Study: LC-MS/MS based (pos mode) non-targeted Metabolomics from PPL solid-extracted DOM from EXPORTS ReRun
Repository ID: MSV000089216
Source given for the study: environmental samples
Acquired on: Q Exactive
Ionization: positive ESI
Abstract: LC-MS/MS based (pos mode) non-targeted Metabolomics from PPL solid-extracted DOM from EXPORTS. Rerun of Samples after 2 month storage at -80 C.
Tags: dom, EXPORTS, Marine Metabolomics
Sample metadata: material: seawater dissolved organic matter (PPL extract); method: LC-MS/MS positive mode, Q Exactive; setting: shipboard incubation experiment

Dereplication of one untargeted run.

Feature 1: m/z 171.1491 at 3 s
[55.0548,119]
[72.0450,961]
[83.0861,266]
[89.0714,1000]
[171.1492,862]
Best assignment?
C9H19N2O+; most likely C9H18N2O as [M+H]+. No structure assigned. (p = 0.90).
Peak formulas, by exact mass: 55.0548 C4H7+ (C5H12N2O lost); 72.0450 C3H6NO+ (C6H13N lost); 83.0861 C6H11+ (C3H8N2O lost); 89.0714 C3H9N2O+ (C6H10 lost); 171.1492 C9H19N2O+ precursor
Candidates for C9H18N2O [M+H]+, with the chance of each: 3-Cyclohexyl-1,1-dimethylurea, CN(C)C(=O)NC1CCCCC1 14%; not listed 86%

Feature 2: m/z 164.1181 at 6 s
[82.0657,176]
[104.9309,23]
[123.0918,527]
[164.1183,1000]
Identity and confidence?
Composition C9H14N3+; not identified further. (p = 0.99).
Peak formulas, by exact mass: 82.0657 C5H8N+ (C4H6N2 lost); 123.0918 C7H11N2+ (C2H3N lost); 164.1183 C9H14N3+ precursor

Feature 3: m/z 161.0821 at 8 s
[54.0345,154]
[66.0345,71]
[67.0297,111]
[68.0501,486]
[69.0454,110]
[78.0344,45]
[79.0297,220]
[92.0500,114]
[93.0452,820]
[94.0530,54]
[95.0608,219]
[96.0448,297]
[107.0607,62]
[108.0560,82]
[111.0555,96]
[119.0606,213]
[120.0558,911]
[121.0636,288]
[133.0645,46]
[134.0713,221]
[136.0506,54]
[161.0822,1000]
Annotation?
Composition C8H9N4+; not identified further. (p = 1.00).
Peak formulas, by exact mass: 54.0345 C3H4N+ (C5H5N3 lost); 66.0345 C4H4N+ (C4H5N3 lost); 67.0297 C3H3N2+ (C5H6N2 lost); 68.0501 C4H6N+ (C4H3N3 lost); 69.0454 C3H5N2+ (C5H4N2 lost); 78.0344 C5H4N+ (C3H5N3 lost); 79.0297 C4H3N2+ (C4H6N2 lost); 92.0500 C6H6N+ (C2H3N3 lost); 93.0452 C5H5N2+ (C3H4N2 lost); 95.0608 C5H7N2+ (C3H2N2 lost); 107.0607 C6H7N2+ (C2H2N2 lost); 108.0560 C5H6N3+ (C3H3N lost); 119.0606 C7H7N2+ (CH2N2 lost); 120.0558 C6H6N3+ (C2H3N lost); 121.0636 C6H7N3+•; 134.0713 C7H8N3+ (HCN lost); 161.0822 C8H9N4+ precursor

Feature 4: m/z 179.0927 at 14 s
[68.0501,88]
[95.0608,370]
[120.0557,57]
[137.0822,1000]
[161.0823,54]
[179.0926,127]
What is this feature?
Composition C8H11N4O+; not identified further. (p = 1.00).
Peak formulas, by exact mass: 68.0501 C4H6N+ (C4H5N3O lost); 95.0608 C5H7N2+ (C3H4N2O lost); 120.0557 C6H6N3+ (C2H5NO lost); 137.0822 C6H9N4+ (C2H2O lost); 161.0823 C8H9N4+ (H2O lost); 179.0926 C8H11N4O+ precursor

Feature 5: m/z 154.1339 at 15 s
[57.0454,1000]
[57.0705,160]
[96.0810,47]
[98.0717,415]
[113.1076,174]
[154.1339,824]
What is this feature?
C8H16N3+; most likely C8H15N3 as [M+H]+. No structure assigned. (p = 0.91).
Peak formulas, by exact mass: 57.0454 C2H5N2+ (C6H11N lost); 57.0705 C4H9+ (C4H7N3 lost); 96.0810 C6H10N+ (C2H6N2 lost); 98.0717 C4H8N3+ (C4H8 lost); 113.1076 C6H13N2+ (C2H3N lost); 154.1339 C8H16N3+ precursor
